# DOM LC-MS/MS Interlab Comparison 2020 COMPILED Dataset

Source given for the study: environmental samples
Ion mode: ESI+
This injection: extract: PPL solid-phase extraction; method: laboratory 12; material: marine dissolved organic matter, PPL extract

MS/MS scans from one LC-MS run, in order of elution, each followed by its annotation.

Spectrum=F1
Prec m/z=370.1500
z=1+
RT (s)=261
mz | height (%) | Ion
95.050 | 51.1 | C6H7O+
99.045 | 46.4 | C5H7O2+
105.071 | 56.0 | C8H9+
111.044 | 51.6 | C6H7O2+
119.086 | 52.3 | C9H11+
137.060 | 46.3 | C8H9O2+
175.074 | 52.5 | 
193.086 | 48.6 | C11H13O3+
219.100 | 47.8 | 
278.104 | 60.7 | C14H16NO5+ (loss of C3H8O3)
292.118 | 67.3 | C15H18NO5+ (loss of C2H6O3)
320.113 | 54.6 | C16H18NO6+ (loss of CH6O2)
338.124 | 62.0 | C16H20NO7+ (loss of CH4O)
351.157 | 47.9 | 
352.098 | 51.8 | 
352.140 | 100.0 | C17H22NO7+ (loss of H2O)
352.181 | 48.5 | 
370.152 | 62.7 | precursor
Result: Composition C17H24NO8+; not identified further.

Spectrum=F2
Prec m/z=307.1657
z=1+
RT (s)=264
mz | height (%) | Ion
136.076 | 5.3 | C8H10NO+
173.096 | 4.6 | 
229.134 | 4.1 | C14H17N2O+ (loss of C2H6O3)
230.080 | 3.8 | 
230.117 | 4.2 | 
246.112 | 3.9 | C14H16NO3+ (loss of C2H7NO)
247.108 | 5.0 | C13H15N2O3+ (loss of C3H8O)
247.144 | 5.4 | C14H19N2O2+ (loss of C2H4O2)
261.116 | 4.1 | 
262.107 | 4.6 | C14H16NO4+ (loss of C2H7N)
275.105 | 5.5 | 
275.139 | 18.8 | C15H19N2O3+ (loss of CH4O)
276.124 | 3.9 | C15H18NO4+ (loss of CH5N)
289.117 | 5.7 | 
289.154 | 26.0 | C16H21N2O3+ (loss of H2O)
290.103 | 6.6 | 
290.139 | 8.6 | C16H20NO4+ (loss of NH3)
307.166 | 100.0 | precursor
Result: Composition C16H23N2O4+; not identified further.

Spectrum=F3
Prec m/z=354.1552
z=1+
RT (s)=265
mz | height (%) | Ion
59.050 | 39.8 | C3H7O+
89.060 | 41.9 | C4H9O2+
117.055 | 100.0 | C5H9O3+
119.086 | 22.7 | C9H11+
159.081 | 26.6 | C11H11O+
173.096 | 22.6 | C12H13O+
189.091 | 25.4 | C12H13O2+
262.108 | 25.1 | C14H16NO4+ (loss of C3H8O3)
276.123 | 22.3 | C15H18NO4+ (loss of C2H6O3)
290.103 | 23.6 | C15H16NO5+ (loss of C2H8O2)
294.136 | 22.0 | 
321.145 | 30.9 | 
322.129 | 25.6 | C16H20NO6+ (loss of CH4O)
336.108 | 48.4 | 
336.144 | 56.3 | C17H22NO6+ (loss of H2O)
336.215 | 37.6 | 
337.137 | 24.7 | 
354.156 | 66.4 | precursor
Result: Composition C17H24NO7+; not identified further.

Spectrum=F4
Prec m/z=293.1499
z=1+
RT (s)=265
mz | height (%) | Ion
124.076 | 7.6 | C7H10NO+
163.087 | 49.9 | C9H11N2O+
202.086 | 5.8 | C12H12NO2+ (loss of C3H9NO2)
202.122 | 6.3 | C13H16NO+ (loss of C2H5NO3)
206.081 | 5.8 | C11H12NO3+ (loss of C4H9NO)
220.133 | 8.0 | C13H18NO2+ (loss of C2H3NO2)
230.081 | 5.5 | C13H12NO3+ (loss of C2H9NO)
232.133 | 5.5 | C14H18NO2+ (loss of CH3NO2)
233.128 | 5.4 | C13H17N2O2+ (loss of C2H4O2)
234.113 | 10.7 | C13H16NO3+ (loss of C2H5NO)
248.128 | 17.3 | C14H18NO3+ (loss of CH3NO)
261.124 | 14.0 | C14H17N2O3+ (loss of CH4O)
262.107 | 24.0 | C14H16NO4+ (loss of CH5N)
264.123 | 5.5 | C14H18NO4+ (loss of CH3N)
275.102 | 5.7 | 
275.138 | 11.4 | 
276.123 | 14.9 | C15H18NO4+ (loss of NH3)
293.150 | 100.0 | precursor
Result: Composition C15H21N2O4+; not identified further.

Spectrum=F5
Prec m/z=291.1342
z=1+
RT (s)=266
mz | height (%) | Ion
99.045 | 17.3 | C5H7O2+
124.076 | 11.6 | C7H10NO+
143.086 | 3.6 | C11H11+
159.117 | 3.9 | C12H15+
185.096 | 3.7 | C13H13O+
202.123 | 5.9 | C13H16NO+ (loss of C2H3NO3)
218.118 | 4.0 | C13H16NO2+ (loss of C2H3NO2)
227.108 | 3.9 | 
228.102 | 4.1 | C14H14NO2+ (loss of CH5NO2)
231.114 | 5.3 | C13H15N2O2+ (loss of C2H4O2)
232.097 | 4.1 | C13H14NO3+ (loss of C2H5NO)
245.131 | 14.2 | C14H17N2O2+ (loss of CH2O2)
246.112 | 14.6 | 
247.145 | 3.7 | C14H19N2O2+ (loss of CO2)
259.108 | 6.7 | C14H15N2O3+ (loss of CH4O)
273.123 | 14.5 | 
274.108 | 10.8 | C15H16NO4+ (loss of NH3)
291.134 | 100.0 | precursor
Result: Composition C15H19N2O4+; not identified further.

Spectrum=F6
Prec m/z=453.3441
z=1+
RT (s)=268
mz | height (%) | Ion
96.081 | 10.5 | C6H10N+
113.108 | 6.3 | C6H13N2+
114.092 | 37.3 | C6H12NO+
209.165 | 31.2 | C12H21N2O+
210.167 | 2.6 | 
226.191 | 11.7 | C12H24N3O+
227.175 | 5.9 | C12H23N2O2+
228.160 | 11.5 | C12H22NO3+
322.249 | 32.4 | C18H32N3O2+
323.254 | 3.3 | 
339.275 | 3.9 | C18H35N4O2+
340.259 | 5.9 | 
435.333 | 59.2 | C24H43N4O3+ (loss of H2O)
436.337 | 9.7 | 
453.344 | 100.0 | precursor
Result: Composition C24H45N4O4+; not identified further. Class: Lactams.

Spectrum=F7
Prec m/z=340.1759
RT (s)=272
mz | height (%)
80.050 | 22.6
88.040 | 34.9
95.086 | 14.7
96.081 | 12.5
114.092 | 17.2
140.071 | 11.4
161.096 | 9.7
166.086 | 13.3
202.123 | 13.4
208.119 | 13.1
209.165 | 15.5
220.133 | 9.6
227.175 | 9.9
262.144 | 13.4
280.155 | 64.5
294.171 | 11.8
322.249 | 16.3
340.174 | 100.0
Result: Unassigned.

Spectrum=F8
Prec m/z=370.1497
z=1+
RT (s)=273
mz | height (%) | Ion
83.050 | 50.9 | C5H7O+
93.070 | 42.2 | C7H9+
117.055 | 68.0 | C5H9O3+
133.101 | 43.1 | 
145.101 | 44.3 | C11H13+
217.087 | 49.9 | C13H13O3+
232.098 | 42.6 | C13H14NO3+
245.117 | 47.2 | C15H17O3+
246.114 | 44.0 | C14H16NO3+
274.108 | 48.2 | C15H16NO4+ (loss of C2H8O4)
292.118 | 79.6 | C15H18NO5+ (loss of C2H6O3)
306.135 | 58.4 | C16H20NO5+ (loss of CH2O2 + H2O)
324.144 | 47.6 | C16H22NO6+ (loss of CH2O2)
335.112 | 51.5 | C17H19O7+ (loss of H2O + NH3)
338.123 | 77.1 | C16H20NO7+ (loss of CH4O)
352.101 | 47.4 | 
352.141 | 100.0 | C17H22NO7+ (loss of H2O)
370.148 | 64.1 | precursor
Result: Composition C17H24NO8+; not identified further.

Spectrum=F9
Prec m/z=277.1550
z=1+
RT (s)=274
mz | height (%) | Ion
70.066 | 65.3 | C4H8N+
84.045 | 13.7 | C4H6NO+
120.081 | 55.2 | C8H10N+
130.086 | 63.3 | C6H12NO2+
157.101 | 10.7 | C12H13+
161.096 | 10.3 | C11H13O+
166.087 | 12.9 | C9H12NO2+
173.096 | 10.3 | C12H13O+
175.075 | 9.8 | 
189.090 | 12.6 | 
231.102 | 9.7 | C14H15O3+ (loss of CH6N2)
232.133 | 11.7 | C14H18NO2+ (loss of CH3NO)
245.129 | 16.0 | C14H17N2O2+ (loss of CH4O)
246.112 | 10.1 | C14H16NO3+ (loss of CH5N)
259.146 | 10.6 | C15H19N2O2+ (loss of H2O)
260.092 | 14.5 | 
260.127 | 20.1 | 
277.154 | 100.0 | precursor
Result: Likely formula C15H20N2O3 ([M+H]+, ion C15H21N2O3+). Class: Carboxylic acids and derivatives.

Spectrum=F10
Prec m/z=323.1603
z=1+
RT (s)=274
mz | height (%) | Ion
84.045 | 28.0 | C4H6NO+
120.081 | 100.0 | C8H10N+
121.065 | 12.9 | C8H9O+
144.066 | 15.8 | C6H10NO3+
173.096 | 13.3 | C12H13O+
180.102 | 48.8 | C10H14NO2+
189.090 | 14.2 | 
217.084 | 14.2 | 
246.111 | 18.7 | 
278.139 | 16.3 | C15H20NO4+ (loss of CH3NO)
291.134 | 33.9 | C15H19N2O4+ (loss of CH4O)
292.081 | 14.9 | 
292.144 | 21.4 | C15H20N2O4+•
305.110 | 18.6 | 
305.147 | 17.5 | 
306.097 | 26.7 | 
306.134 | 40.8 | C16H20NO5+ (loss of NH3)
323.160 | 97.3 | precursor
Result: Best ion formula, uncertain: C16H23N2O5+.

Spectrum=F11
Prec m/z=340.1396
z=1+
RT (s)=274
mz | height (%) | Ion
80.050 | 37.5 | C5H6N+
88.040 | 55.8 | C3H6NO2+
95.086 | 30.4 | C7H11+
96.081 | 16.1 | C6H10N+
114.091 | 15.2 | C6H12NO+
140.070 | 24.5 | C7H10NO2+
166.086 | 20.6 | C9H12NO2+
175.111 | 13.2 | 
202.122 | 20.2 | C13H16NO+
203.107 | 13.3 | C13H15O2+
208.119 | 13.1 | C8H18NO5+
209.165 | 16.5 | 
220.134 | 13.5 | C13H18NO2+
262.144 | 20.0 | C15H20NO3+ (loss of CH2O4)
280.155 | 100.0 | 
294.170 | 22.9 | 
322.129 | 23.0 | C16H20NO6+ (loss of H2O)
322.249 | 16.2 | 
Result: Composition C16H22NO7+; not identified further.

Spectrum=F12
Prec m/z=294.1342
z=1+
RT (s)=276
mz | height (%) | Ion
119.086 | 14.2 | C9H11+
124.076 | 13.6 | C7H10NO+
138.091 | 15.9 | C8H12NO+
150.091 | 15.9 | C9H12NO+
159.117 | 12.1 | C12H15+
173.096 | 12.0 | C12H13O+
230.117 | 12.5 | C14H16NO2+ (loss of CH2O2 + H2O)
234.112 | 17.6 | 
248.127 | 18.1 | 
258.113 | 16.2 | C15H16NO3+ (loss of 2 H2O)
262.107 | 36.8 | 
263.104 | 12.6 | 
275.138 | 11.9 | 
276.088 | 13.4 | 
276.124 | 45.0 | C15H18NO4+ (loss of H2O)
276.160 | 16.0 | 
276.193 | 17.1 | 
294.134 | 100.0 | precursor
Result: Composition C15H20NO5+; not identified further.

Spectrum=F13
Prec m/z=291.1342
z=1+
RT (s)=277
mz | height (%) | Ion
101.060 | 12.7 | C5H9O2+
109.065 | 10.0 | C7H9O+
111.044 | 8.2 | C6H7O2+
122.061 | 6.8 | C7H8NO+
124.076 | 7.7 | C7H10NO+
127.076 | 13.4 | C7H11O2+
139.112 | 6.9 | C9H15O+
167.107 | 7.5 | C10H15O2+
169.086 | 38.8 | C9H13O3+
185.096 | 6.9 | C13H13O+
189.090 | 7.5 | 
230.118 | 7.1 | C14H16NO2+ (loss of CH3NO2)
245.127 | 9.1 | 
246.112 | 15.4 | C14H16NO3+ (loss of CH3NO)
273.123 | 19.4 | C15H17N2O3+ (loss of H2O)
274.107 | 13.6 | C15H16NO4+ (loss of NH3)
274.144 | 6.5 | 
291.134 | 100.0 | precursor
Result: Composition C15H19N2O4+; not identified further.

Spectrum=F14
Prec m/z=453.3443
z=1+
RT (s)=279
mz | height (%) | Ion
96.081 | 11.0 | C6H10N+
100.113 | 3.0 | C6H14N+
113.108 | 5.6 | C6H13N2+
114.092 | 31.8 | C6H12NO+
209.165 | 31.2 | C12H21N2O+
210.149 | 4.4 | C12H20NO2+
226.192 | 13.1 | C12H24N3O+
227.175 | 4.6 | 
228.160 | 10.3 | C12H22NO3+
322.249 | 29.9 | C18H32N3O2+
323.253 | 2.5 | 
339.275 | 4.0 | C18H35N4O2+
340.258 | 5.3 | 
435.333 | 56.7 | C24H43N4O3+ (loss of H2O)
436.335 | 9.9 | 
453.344 | 100.0 | precursor
Result: Composition C24H45N4O4+; not identified further. Class: Lactams.

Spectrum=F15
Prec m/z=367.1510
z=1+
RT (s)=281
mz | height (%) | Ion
111.045 | 26.6 | C6H7O2+
124.077 | 23.1 | C7H10NO+
173.097 | 24.3 | C12H13O+
187.112 | 25.2 | C13H15O+
201.091 | 26.4 | C13H13O2+
205.087 | 24.9 | C12H13O3+
215.108 | 26.8 | C14H15O2+
303.126 | 35.8 | 
307.128 | 25.6 | 
317.113 | 23.6 | C16H17N2O5+ (loss of CH6O2)
321.139 | 23.7 | 
322.132 | 27.2 | C16H20NO6+ (loss of CH3NO)
335.124 | 68.9 | C16H19N2O6+ (loss of CH4O)
335.162 | 28.8 | 
349.132 | 60.6 | 
350.122 | 47.0 | 
350.164 | 32.1 | 
367.149 | 100.0 | precursor
Result: Composition C17H23N2O7+; not identified further. This ion alone may not settle the call.

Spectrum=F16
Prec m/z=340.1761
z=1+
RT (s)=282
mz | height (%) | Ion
80.050 | 11.6 | C5H6N+
88.040 | 61.3 | C3H6NO2+
95.086 | 29.1 | C7H11+
102.056 | 11.4 | C4H8NO2+
119.086 | 9.2 | C9H11+
126.055 | 9.6 | C6H8NO2+
161.096 | 11.8 | C11H13O+
175.112 | 12.5 | C12H15O+
191.106 | 10.5 | C12H15O2+
202.122 | 14.6 | C13H16NO+
203.107 | 11.1 | C13H15O2+
230.118 | 10.6 | C14H16NO2+
248.128 | 9.3 | C14H18NO3+ (loss of C3H8O3)
262.144 | 11.9 | C15H20NO3+ (loss of C2H6O3)
280.155 | 62.5 | C15H22NO4+ (loss of C2H4O2)
322.129 | 11.3 | 
322.165 | 10.1 | C17H24NO5+ (loss of H2O)
340.176 | 100.0 | precursor
Result: Likely formula C17H25NO6 ([M+H]+, ion C17H26NO6+). Class: Carboxylic acids and derivatives.

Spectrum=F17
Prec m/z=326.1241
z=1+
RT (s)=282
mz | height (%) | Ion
95.050 | 36.9 | C6H7O+
119.086 | 34.0 | C9H11+
135.081 | 33.8 | C9H11O+
138.091 | 31.9 | C8H12NO+
161.097 | 35.2 | C11H13O+
177.091 | 30.9 | C11H13O2+
203.105 | 30.8 | 
220.096 | 31.8 | 
248.092 | 45.4 | C13H14NO4+ (loss of C2H6O3)
262.109 | 30.7 | C14H16NO4+ (loss of CH2O2 + H2O)
266.102 | 36.7 | C13H16NO5+ (loss of C2H4O2)
276.087 | 29.8 | C14H14NO5+ (loss of CH6O2)
280.119 | 47.7 | C14H18NO5+ (loss of CH2O2)
294.097 | 48.0 | C14H16NO6+ (loss of CH4O)
294.134 | 31.3 | 
308.113 | 100.0 | C15H18NO6+ (loss of H2O)
308.150 | 67.2 | 
326.123 | 95.6 | precursor
Result: Composition C15H20NO7+; not identified further.

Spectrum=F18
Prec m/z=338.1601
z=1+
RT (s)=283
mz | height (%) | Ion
124.076 | 24.0 | 
145.101 | 24.1 | C11H13+
161.097 | 24.7 | C11H13O+
173.096 | 29.7 | C12H13O+
189.090 | 22.4 | 
201.092 | 24.1 | C13H13O2+
215.107 | 23.1 | C14H15O2+
246.113 | 22.9 | C14H16NO3+ (loss of C3H8O3)
260.091 | 23.0 | 
278.102 | 27.2 | C14H16NO5+ (loss of C3H8O)
292.119 | 42.4 | C15H18NO5+ (loss of C2H6O)
306.103 | 22.6 | 
306.135 | 23.2 | C16H20NO5+ (loss of CH4O)
307.129 | 32.0 | 
320.114 | 48.3 | 
320.151 | 49.4 | C17H22NO5+ (loss of H2O)
321.140 | 28.7 | 
338.160 | 100.0 | precursor
Result: Composition C17H24NO6+; not identified further.

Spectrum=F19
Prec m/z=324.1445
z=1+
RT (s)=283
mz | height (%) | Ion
84.045 | 34.5 | C4H6NO+
98.061 | 26.9 | C5H8NO+
116.071 | 12.0 | C5H10NO2+
120.081 | 100.0 | C8H10N+
121.065 | 13.3 | C8H9O+
121.084 | 17.6 | 
144.066 | 11.0 | C6H10NO3+
180.102 | 50.6 | C10H14NO2+
181.105 | 11.2 | 
245.131 | 12.8 | 
246.111 | 13.9 | 
264.121 | 12.6 | 
278.140 | 11.3 | C15H20NO4+ (loss of CH2O2)
291.134 | 13.1 | 
292.145 | 14.7 | 
305.150 | 28.9 | 
306.098 | 15.7 | 
306.135 | 23.0 | C16H20NO5+ (loss of H2O)
Result: Likely formula C16H21NO6 ([M+H]+, ion C16H22NO6+). Class: Carboxylic acids and derivatives.

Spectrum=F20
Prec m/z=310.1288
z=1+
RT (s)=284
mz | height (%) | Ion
123.080 | 22.3 | 
133.101 | 26.5 | 
135.080 | 23.7 | C9H11O+
159.081 | 23.5 | C11H11O+
161.096 | 28.6 | C11H13O+
177.091 | 23.3 | C11H13O2+
232.097 | 45.1 | C13H14NO3+ (loss of C2H6O3)
236.164 | 24.6 | 
246.112 | 26.5 | 
250.107 | 40.5 | C13H16NO4+ (loss of C2H4O2)
250.181 | 21.4 | 
264.122 | 29.5 | 
277.119 | 36.9 | 
278.103 | 43.2 | C14H16NO5+ (loss of CH4O)
292.119 | 65.3 | C15H18NO5+ (loss of H2O)
292.155 | 37.8 | 
292.191 | 23.1 | 
310.128 | 100.0 | precursor
Result: Likely formula C15H19NO6 ([M+H]+, ion C15H20NO6+).

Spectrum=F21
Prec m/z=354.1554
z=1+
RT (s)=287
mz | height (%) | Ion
102.056 | 38.8 | C4H8NO2+
107.086 | 35.4 | C8H11+
119.086 | 35.5 | C9H11+
147.081 | 35.1 | C10H11O+
159.117 | 35.0 | C12H15+
161.096 | 40.4 | C11H13O+
173.096 | 45.8 | C12H13O+
187.111 | 38.4 | 
189.090 | 36.0 | 
201.091 | 37.5 | C13H13O2+
203.107 | 38.4 | C13H15O2+
231.102 | 41.4 | C14H15O3+
276.125 | 39.8 | C15H18NO4+ (loss of C2H6O3)
294.170 | 52.5 | 
308.150 | 43.6 | C16H22NO5+ (loss of CH2O2)
322.129 | 49.8 | C16H20NO6+ (loss of CH4O)
336.145 | 100.0 | C17H22NO6+ (loss of H2O)
354.155 | 86.6 | precursor
Result: Composition C17H24NO7+; not identified further.

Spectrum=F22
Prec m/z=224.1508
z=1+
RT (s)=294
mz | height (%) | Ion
86.036 | 8.9 | 
126.066 | 11.2 | C5H8N3O+ (loss of C5H10N2)
165.055 | 4.6 | 
168.088 | 100.0 | C6H10N5O+ (loss of C4H8)
224.150 | 44.1 | precursor
Result: Likely formula C10H17N5O ([M+H]+, ion C10H18N5O+). Class: Triazines.
Candidates for C10H17N5O [M+H]+, with the chance of each: CC(C)(C)Nc1nc(NC2CC2)nc(=O)[nH]1: 49%; C=CCOc1nc(N)nc(NC(C)(C)C)n1 (in silico): 4%; not listed: 47%

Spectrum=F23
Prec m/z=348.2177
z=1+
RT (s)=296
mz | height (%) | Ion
122.060 | 3.9 | 
124.076 | 3.2 | 
124.113 | 3.2 | 
173.096 | 3.1 | 
199.112 | 2.7 | C14H15O+
215.107 | 2.7 | C14H15O2+
227.106 | 2.7 | 
235.109 | 3.2 | 
243.100 | 2.7 | 
285.110 | 2.7 | 
289.114 | 2.9 | 
303.126 | 3.7 | 
316.191 | 13.2 | C19H26NO3+ (loss of CH4O)
317.112 | 3.4 | 
330.137 | 3.0 | 
331.122 | 5.4 | 
331.162 | 2.8 | 
348.217 | 100.0 | precursor
Result: Composition C20H30NO4+; not identified further.

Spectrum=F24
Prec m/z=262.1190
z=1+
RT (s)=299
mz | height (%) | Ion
69.071 | 8.5 | C5H9+
86.097 | 11.6 | C5H12N+
148.051 | 1.7 | C7H6N3O+
149.035 | 8.1 | C7H5N2O2+
173.108 | 3.9 | C11H13N2+ (loss of C2H3NO3)
174.066 | 2.1 | C9H8N3O+ (loss of C4H8O2)
199.088 | 2.5 | C12H11N2O+ (loss of CH5NO2)
202.061 | 11.3 | C10H8N3O2+ (loss of C3H8O)
216.114 | 4.1 | C12H14N3O+ (loss of CH2O2)
217.098 | 38.7 | C12H13N2O2+ (loss of CH3NO)
218.100 | 3.8 | 
220.072 | 21.2 | C10H10N3O3+ (loss of C3H6)
221.076 | 1.8 | 
231.149 | 2.3 | 
234.124 | 17.5 | C12H16N3O2+ (loss of CO)
235.128 | 2.2 | 
262.119 | 100.0 | precursor
Result: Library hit: Imazapyr; C13H15N3O3; [M+H]+; CC(C)C1(C)N=C(c2ncccc2C(=O)O)NC1=O.

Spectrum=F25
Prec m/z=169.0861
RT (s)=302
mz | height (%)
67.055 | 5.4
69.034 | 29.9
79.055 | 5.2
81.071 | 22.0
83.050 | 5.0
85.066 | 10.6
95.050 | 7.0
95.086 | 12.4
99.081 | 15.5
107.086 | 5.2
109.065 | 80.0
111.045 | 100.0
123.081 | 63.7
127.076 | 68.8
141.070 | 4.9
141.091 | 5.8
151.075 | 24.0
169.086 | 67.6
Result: No confident match or formula.

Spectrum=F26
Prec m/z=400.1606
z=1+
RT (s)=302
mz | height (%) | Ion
86.097 | 47.2 | 
95.050 | 45.7 | C6H7O+
103.040 | 55.8 | C4H7O3+
109.065 | 51.9 | C7H9O+
113.060 | 47.5 | C6H9O2+
117.055 | 100.0 | C5H9O3+
137.060 | 41.0 | C8H9O2+
151.075 | 40.0 | C9H11O2+
163.075 | 49.3 | C10H11O2+
173.096 | 44.6 | C12H13O+
175.075 | 51.5 | C11H11O2+
201.092 | 58.3 | C13H13O2+
217.086 | 44.1 | C13H13O3+
322.129 | 45.4 | C16H20NO6+ (loss of C2H6O3)
350.123 | 50.1 | 
365.123 | 44.2 | C18H21O8+ (loss of H2O + NH3)
368.134 | 49.6 | C17H22NO8+ (loss of CH4O)
382.152 | 54.6 | C18H24NO8+ (loss of H2O)
Result: Composition C18H26NO9+; not identified further.

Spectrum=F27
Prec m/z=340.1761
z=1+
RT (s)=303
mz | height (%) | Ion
74.025 | 19.3 | C2H4NO2+
80.050 | 24.7 | C5H6N+
81.071 | 15.4 | C6H9+
95.086 | 47.8 | C7H11+
114.092 | 25.2 | C6H12NO+
119.086 | 18.1 | C9H11+
133.101 | 21.7 | 
141.091 | 19.8 | C8H13O2+
161.096 | 20.7 | C11H13O+
175.112 | 39.6 | C12H15O+
202.123 | 24.9 | C13H16NO+
203.107 | 35.3 | C13H15O2+
207.138 | 19.1 | C13H19O2+
234.149 | 19.6 | C14H20NO2+
262.144 | 16.9 | C15H20NO3+ (loss of C2H6O3)
280.155 | 16.9 | C15H22NO4+ (loss of C2H4O2)
294.170 | 73.5 | C16H24NO4+ (loss of CH2O2)
340.176 | 100.0 | precursor
Result: Likely formula C17H25NO6 ([M+H]+, ion C17H26NO6+). Class: Carboxylic acids and derivatives.

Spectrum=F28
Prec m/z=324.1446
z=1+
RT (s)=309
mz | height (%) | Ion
117.055 | 83.2 | C5H9O3+
124.076 | 69.4 | C7H10NO+
173.096 | 67.3 | C12H13O+
175.112 | 66.6 | C12H15O+
205.085 | 63.6 | 
208.119 | 74.3 | C8H18NO5+
215.107 | 63.1 | C14H15O2+
219.101 | 76.4 | 
246.113 | 88.1 | C14H16NO3+ (loss of C2H6O3)
261.110 | 63.4 | 
264.123 | 72.3 | C14H18NO4+ (loss of C2H4O2)
278.140 | 73.6 | C15H20NO4+ (loss of CH2O2)
279.120 | 63.5 | 
291.135 | 62.9 | 
292.118 | 97.1 | C15H18NO5+ (loss of CH4O)
306.134 | 100.0 | C16H20NO5+ (loss of H2O)
306.203 | 79.1 | 
324.143 | 99.3 | precursor
Result: Composition C16H22NO6+; not identified further.

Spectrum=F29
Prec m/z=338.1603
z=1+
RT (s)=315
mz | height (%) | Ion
93.071 | 41.2 | C7H9+
109.066 | 38.0 | C7H9O+
121.065 | 58.0 | C8H9O+
145.102 | 47.9 | C11H13+
159.081 | 39.1 | C11H11O+
173.097 | 51.3 | C12H13O+
175.075 | 40.3 | 
187.113 | 37.8 | C13H15O+
215.107 | 47.4 | C14H15O2+
233.116 | 44.0 | 
260.091 | 39.3 | C14H14NO4+ (loss of C3H10O2)
293.141 | 36.8 | C16H21O5+ (loss of CH3NO)
306.103 | 39.4 | 
306.130 | 47.1 | 
320.113 | 62.4 | 
320.151 | 65.3 | C17H22NO5+ (loss of H2O)
321.138 | 43.6 | 
338.160 | 100.0 | precursor
Result: Composition C17H24NO6+; not identified further.
